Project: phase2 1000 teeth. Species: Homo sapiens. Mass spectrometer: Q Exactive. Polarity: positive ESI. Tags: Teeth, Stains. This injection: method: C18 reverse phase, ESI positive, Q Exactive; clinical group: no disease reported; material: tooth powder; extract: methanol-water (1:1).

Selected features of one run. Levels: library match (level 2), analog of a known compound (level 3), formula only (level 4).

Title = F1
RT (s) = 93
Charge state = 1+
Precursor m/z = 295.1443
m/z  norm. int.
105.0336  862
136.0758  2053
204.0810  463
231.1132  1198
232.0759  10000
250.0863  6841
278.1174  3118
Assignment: Level 3: C18H15NO2 | [M+NH4]+ | Ethyl 2-cyano-3,3-diphenylacrylate or isomer | CCOC(=O)C(C#N)=C(c1ccccc1)c1ccccc1.
Assigned peaks: 105.0336 = C7H5O+; 204.0810 = C15H10N+ (loss of C3H9NO2); 232.0759 = C16H10NO+ (loss of C2H9NO); 250.0863 = C16H12NO2+ (loss of C2H7N); 278.1174 = C18H16NO2+ (loss of NH3)

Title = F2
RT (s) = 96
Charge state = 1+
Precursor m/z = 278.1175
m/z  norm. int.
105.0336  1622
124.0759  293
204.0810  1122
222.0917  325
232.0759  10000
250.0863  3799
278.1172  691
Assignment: [M+H]+, C18H15NO2, CCOC(=O)C(C#N)=C(c1ccccc1)c1ccccc1, Ethyl 2-cyano-3,3-diphenylacrylate [level 2] No standard was run, so an isomer is possible. May be an in-source fragment of F1.
Assigned peaks: 105.0336 = C7H5O+; 204.0810 = C15H10N+ (piece *C(C#N)=C(c1ccccc1)c1ccccc1); 222.0917 = C15H12NO+ (loss of C3H4O); 232.0759 = C16H10NO+ (loss of C2H6O); 250.0863 = C16H12NO2+ (loss of C2H4); 278.1172 = C18H16NO2+ (precursor)

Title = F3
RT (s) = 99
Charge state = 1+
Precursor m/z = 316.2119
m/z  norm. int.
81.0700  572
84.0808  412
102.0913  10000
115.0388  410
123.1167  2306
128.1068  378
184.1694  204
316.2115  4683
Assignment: Ion C16H30NO5+, likely [M+H]+ of C16H29NO5; structure open.
Possible structures for C16H29NO5 [M+H]+ (probability): COC(=O)CCC(=O)OCCN1C(C)(C)CC(O)CC1(C)C: 11%; CC1(C)CC(OC(=O)CCCC(=O)O)CC(C)(C)N1CCO (in silico): 3%; COC(=O)CCC(=O)OC1CC(C)(C)N(CCO)C(C)(C)C1 (in silico): 3%; not listed: 83%
Assigned peaks: 81.0700 = C6H9+; 84.0808 = C5H10N+; 102.0913 = C5H12NO+; 115.0388 = C5H7O3+; 123.1167 = C9H15+; 316.2115 = C16H30NO5+ (precursor)

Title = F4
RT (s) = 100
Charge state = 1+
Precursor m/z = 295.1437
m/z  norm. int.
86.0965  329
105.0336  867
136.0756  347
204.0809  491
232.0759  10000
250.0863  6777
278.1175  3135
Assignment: Putatively Ethyl 2-cyano-3,3-diphenylacrylate (C18H15NO2, [M+NH4]+): CCOC(=O)C(C#N)=C(c1ccccc1)c1ccccc1 Isomers are not excluded.
Assigned peaks: 105.0336 = C7H5O+; 204.0809 = C15H10N+ (piece *C(C#N)=C(c1ccccc1)c1ccccc1); 232.0759 = C16H10NO+ (piece *C(=O)C(C#N)=C(c1ccccc1)c1ccccc1); 250.0863 = C16H12NO2+ (loss of C2H7N); 278.1175 = C18H16NO2+ (loss of NH3)

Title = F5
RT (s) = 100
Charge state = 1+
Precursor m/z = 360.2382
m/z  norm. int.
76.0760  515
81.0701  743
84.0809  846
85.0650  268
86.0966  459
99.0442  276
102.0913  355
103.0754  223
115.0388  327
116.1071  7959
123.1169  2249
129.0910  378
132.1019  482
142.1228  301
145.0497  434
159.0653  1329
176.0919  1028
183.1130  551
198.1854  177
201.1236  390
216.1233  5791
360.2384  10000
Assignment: Ion C18H34NO6+, likely [M+H]+ of C18H33NO6; structure open.
Assigned peaks: 76.0760 = C3H10NO+; 81.0701 = C6H9+; 84.0809 = C5H10N+; 86.0966 = C5H12N+; 102.0913 = C5H12NO+; 115.0388 = C5H7O3+; 116.1071 = C6H14NO+; 123.1169 = C9H15+; 129.0910 = C7H13O2+; 132.1019 = C6H14NO2+; 145.0497 = C6H9O4+; 159.0653 = C7H11O4+; 176.0919 = C7H14NO4+; 216.1233 = C10H18NO4+; 360.2384 = C18H34NO6+ (precursor)

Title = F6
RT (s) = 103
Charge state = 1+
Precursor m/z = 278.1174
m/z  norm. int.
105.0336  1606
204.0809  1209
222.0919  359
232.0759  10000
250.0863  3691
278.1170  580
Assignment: Level 2: Ethyl 2-cyano-3,3-diphenylacrylate | C18H15NO2 | [M+H]+ | CCOC(=O)C(C#N)=C(c1ccccc1)c1ccccc1 Co-elutes with F4, which gives this ion as a fragment: possibly formed in the source.
Assigned peaks: 105.0336 = C7H5O+; 204.0809 = C15H10N+ (piece *C(C#N)=C(c1ccccc1)c1ccccc1); 222.0919 = C15H12NO+ (loss of C3H4O); 232.0759 = C16H10NO+ (loss of C2H6O); 250.0863 = C16H12NO2+ (loss of C2H4); 278.1170 = C18H16NO2+ (precursor)

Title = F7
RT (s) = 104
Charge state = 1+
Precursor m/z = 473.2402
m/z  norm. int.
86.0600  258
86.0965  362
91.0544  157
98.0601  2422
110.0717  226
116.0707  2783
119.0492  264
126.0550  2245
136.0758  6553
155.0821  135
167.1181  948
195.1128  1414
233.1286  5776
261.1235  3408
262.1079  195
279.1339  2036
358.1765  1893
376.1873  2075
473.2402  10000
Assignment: Ion C24H33N4O6+, likely [M+H]+ of C24H32N4O6; structure open. Class: Polypeptides.
Possible structures for C24H32N4O6 [M+H]+ (probability): O=C(O)C1CCCN1C(=O)C(Cc1ccc(O)cc1)NC(=O)C1CCCN1C(=O)C1CCCN1 (in silico): 23%; not listed: 77%
Assigned peaks: 86.0965 = C5H12N+; 98.0601 = C5H8NO+; 116.0707 = C5H10NO2+; 119.0492 = C8H7O+; 126.0550 = C6H8NO2+; 136.0758 = C8H10NO+; 167.1181 = C9H15N2O+; 195.1128 = C10H15N2O2+; 233.1286 = C13H17N2O2+; 261.1235 = C14H17N2O3+; 279.1339 = C14H19N2O4+; 358.1765 = C19H24N3O4+; 376.1873 = C19H26N3O5+ (loss of C5H7NO); 473.2402 = C24H33N4O6+ (precursor)

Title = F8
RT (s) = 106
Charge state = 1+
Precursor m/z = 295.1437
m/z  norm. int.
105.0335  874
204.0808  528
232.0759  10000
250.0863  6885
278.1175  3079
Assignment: Ethyl 2-cyano-3,3-diphenylacrylate, C18H15NO2, [M+NH4]+, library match (level 2). SMILES CCOC(=O)C(C#N)=C(c1ccccc1)c1ccccc1.
Assigned peaks: 105.0335 = C7H5O+; 204.0808 = C15H10N+ (piece *C(C#N)=C(c1ccccc1)c1ccccc1); 232.0759 = C16H10NO+ (piece *C(=O)C(C#N)=C(c1ccccc1)c1ccccc1); 250.0863 = C16H12NO2+ (loss of C2H7N); 278.1175 = C18H16NO2+ (loss of NH3)

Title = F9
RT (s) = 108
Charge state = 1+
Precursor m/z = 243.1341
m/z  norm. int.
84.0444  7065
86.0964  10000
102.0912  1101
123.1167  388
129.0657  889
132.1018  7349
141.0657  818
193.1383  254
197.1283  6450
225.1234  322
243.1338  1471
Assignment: Ion formula C11H19N2O4+; adduct and structure open.
Assigned peaks: 84.0444 = C4H6NO+; 86.0964 = C5H12N+; 102.0912 = C5H12NO+; 129.0657 = C5H9N2O2+; 132.1018 = C6H14NO2+; 141.0657 = C6H9N2O2+; 197.1283 = C10H17N2O2+ (loss of CH2O2); 243.1338 = C11H19N2O4+ (precursor)

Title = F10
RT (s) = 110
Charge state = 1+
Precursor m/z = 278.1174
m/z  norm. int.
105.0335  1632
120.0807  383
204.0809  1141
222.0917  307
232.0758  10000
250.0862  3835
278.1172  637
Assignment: Level 2: Ethyl 2-cyano-3,3-diphenylacrylate | C18H15NO2 | [M+H]+ | CCOC(=O)C(C#N)=C(c1ccccc1)c1ccccc1 No standard was run, so an isomer is possible.
Assigned peaks: 105.0335 = C7H5O+; 204.0809 = C15H10N+ (piece *C(C#N)=C(c1ccccc1)c1ccccc1); 222.0917 = C15H12NO+ (loss of C3H4O); 232.0758 = C16H10NO+ (loss of C2H6O); 250.0862 = C16H12NO2+ (loss of C2H4); 278.1172 = C18H16NO2+ (precursor)

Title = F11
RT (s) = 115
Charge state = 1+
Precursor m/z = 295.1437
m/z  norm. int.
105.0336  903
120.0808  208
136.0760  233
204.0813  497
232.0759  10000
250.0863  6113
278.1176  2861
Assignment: Level 2: Ethyl 2-cyano-3,3-diphenylacrylate | C18H15NO2 | [M+NH4]+ | CCOC(=O)C(C#N)=C(c1ccccc1)c1ccccc1 Isomers are not excluded.
Assigned peaks: 105.0336 = C7H5O+; 204.0813 = C15H10N+ (piece *C(C#N)=C(c1ccccc1)c1ccccc1); 232.0759 = C16H10NO+ (piece *C(=O)C(C#N)=C(c1ccccc1)c1ccccc1); 250.0863 = C16H12NO2+ (loss of C2H7N); 278.1176 = C18H16NO2+ (loss of NH3)

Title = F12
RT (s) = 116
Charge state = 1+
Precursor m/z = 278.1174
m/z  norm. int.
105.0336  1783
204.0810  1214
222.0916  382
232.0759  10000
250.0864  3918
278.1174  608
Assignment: Ethyl 2-cyano-3,3-diphenylacrylate, C18H15NO2, [M+H]+, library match (level 2). SMILES CCOC(=O)C(C#N)=C(c1ccccc1)c1ccccc1 Possibly an in-source product of F11.
Assigned peaks: 105.0336 = C7H5O+; 204.0810 = C15H10N+ (piece *C(C#N)=C(c1ccccc1)c1ccccc1); 222.0916 = C15H12NO+ (loss of C3H4O); 232.0759 = C16H10NO+ (loss of C2H6O); 250.0864 = C16H12NO2+ (loss of C2H4); 278.1174 = C18H16NO2+ (precursor)

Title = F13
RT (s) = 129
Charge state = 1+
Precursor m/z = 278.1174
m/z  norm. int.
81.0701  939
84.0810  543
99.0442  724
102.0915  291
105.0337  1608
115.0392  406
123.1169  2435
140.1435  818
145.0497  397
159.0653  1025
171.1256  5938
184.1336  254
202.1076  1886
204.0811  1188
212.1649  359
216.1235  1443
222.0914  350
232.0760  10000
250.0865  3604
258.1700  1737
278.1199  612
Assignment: [M+H]+ of C18H15NO2: Ethyl 2-cyano-3,3-diphenylacrylate, CCOC(=O)C(C#N)=C(c1ccccc1)c1ccccc1, or an isomer much like it.
Possible structures for C18H15NO2 [M+H]+ (probability): Ethyl 2-cyano-3,3-diphenylacrylate, CCOC(=O)C(C#N)=C(c1ccccc1)c1ccccc1: 33%; not listed: 67%
Assigned peaks: 81.0701 = C6H9+; 99.0442 = C5H7O2+; 105.0337 = C7H5O+; 204.0811 = C15H10N+ (loss of C3H6O2); 232.0760 = C16H10NO+ (loss of C2H6O); 250.0865 = C16H12NO2+ (loss of C2H4); 278.1199 = C18H16NO2+ (precursor)

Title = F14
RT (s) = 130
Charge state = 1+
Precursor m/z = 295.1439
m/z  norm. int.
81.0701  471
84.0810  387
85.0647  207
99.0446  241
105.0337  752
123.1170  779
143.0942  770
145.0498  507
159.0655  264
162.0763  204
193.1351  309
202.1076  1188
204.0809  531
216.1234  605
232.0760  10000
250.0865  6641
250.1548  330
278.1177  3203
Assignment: Tentative: Ethyl 2-cyano-3,3-diphenylacrylate (C18H15NO2, [M+NH4]+), CCOC(=O)C(C#N)=C(c1ccccc1)c1ccccc1, or a close isomer.
Assigned peaks: 105.0337 = C7H5O+; 204.0809 = C15H10N+ (loss of C3H9NO2); 232.0760 = C16H10NO+ (loss of C2H9NO); 250.0865 = C16H12NO2+ (loss of C2H7N); 278.1177 = C18H16NO2+ (loss of NH3)

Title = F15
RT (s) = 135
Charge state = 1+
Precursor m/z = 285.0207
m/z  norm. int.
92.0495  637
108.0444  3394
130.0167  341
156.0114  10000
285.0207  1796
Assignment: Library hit: Sulfachloropyridazine; C10H9ClN4O2S; [M+H]+; c1cc(N)ccc1S(=O)(=O)Nc1ccc(Cl)nn1.
Assigned peaks: 92.0495 = C6H6N+ (piece *c1ccc(N)cc1); 108.0444 = C6H6NO+; 130.0167 = C4H5ClN3+ (piece *Nc1ccc(Cl)nn1); 156.0114 = C6H6NO2S+ (piece *S(=O)(=O)c1ccc(N)cc1); 285.0207 = C10H10ClN4O2S+ (precursor)

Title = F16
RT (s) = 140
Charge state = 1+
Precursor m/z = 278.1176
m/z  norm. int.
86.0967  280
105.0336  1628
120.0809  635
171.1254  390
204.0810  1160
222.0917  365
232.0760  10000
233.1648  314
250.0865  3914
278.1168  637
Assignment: Ethyl 2-cyano-3,3-diphenylacrylate, C18H15NO2, [M+H]+, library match (level 2). SMILES CCOC(=O)C(C#N)=C(c1ccccc1)c1ccccc1.
Assigned peaks: 105.0336 = C7H5O+; 204.0810 = C15H10N+ (piece *C(C#N)=C(c1ccccc1)c1ccccc1); 222.0917 = C15H12NO+ (loss of C3H4O); 232.0760 = C16H10NO+ (loss of C2H6O); 250.0865 = C16H12NO2+ (loss of C2H4); 278.1168 = C18H16NO2+ (precursor)

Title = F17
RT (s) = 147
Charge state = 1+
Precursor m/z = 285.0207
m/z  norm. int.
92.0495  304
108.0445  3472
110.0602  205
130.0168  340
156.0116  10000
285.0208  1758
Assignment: [M+H]+, C10H9ClN4O2S, Nc1ccc(S(=O)(=O)Nc2ccc(Cl)nn2)cc1, Sulfachloropyridazine [level 2] A positional isomer or stereoisomer could give the same spectrum.
Assigned peaks: 92.0495 = C6H6N+ (piece *c1ccc(N)cc1); 108.0445 = C6H6NO+; 110.0602 = C6H8NO+; 130.0168 = C4H5ClN3+ (piece *Nc1ccc(Cl)nn1); 156.0116 = C6H6NO2S+ (piece *S(=O)(=O)c1ccc(N)cc1); 285.0208 = C10H10ClN4O2S+ (precursor)

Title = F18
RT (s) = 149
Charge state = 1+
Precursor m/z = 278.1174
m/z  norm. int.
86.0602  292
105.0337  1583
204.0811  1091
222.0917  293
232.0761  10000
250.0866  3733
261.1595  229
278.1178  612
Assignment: Putatively Ethyl 2-cyano-3,3-diphenylacrylate (C18H15NO2, [M+H]+): c1ccc(C(=C(C#N)C(=O)OCC)c2ccccc2)cc1 Isomers are not excluded.
Assigned peaks: 105.0337 = C7H5O+; 204.0811 = C15H10N+ (piece *C(C#N)=C(c1ccccc1)c1ccccc1); 222.0917 = C15H12NO+ (loss of C3H4O); 232.0761 = C16H10NO+ (loss of C2H6O); 250.0866 = C16H12NO2+ (loss of C2H4); 278.1178 = C18H16NO2+ (precursor)
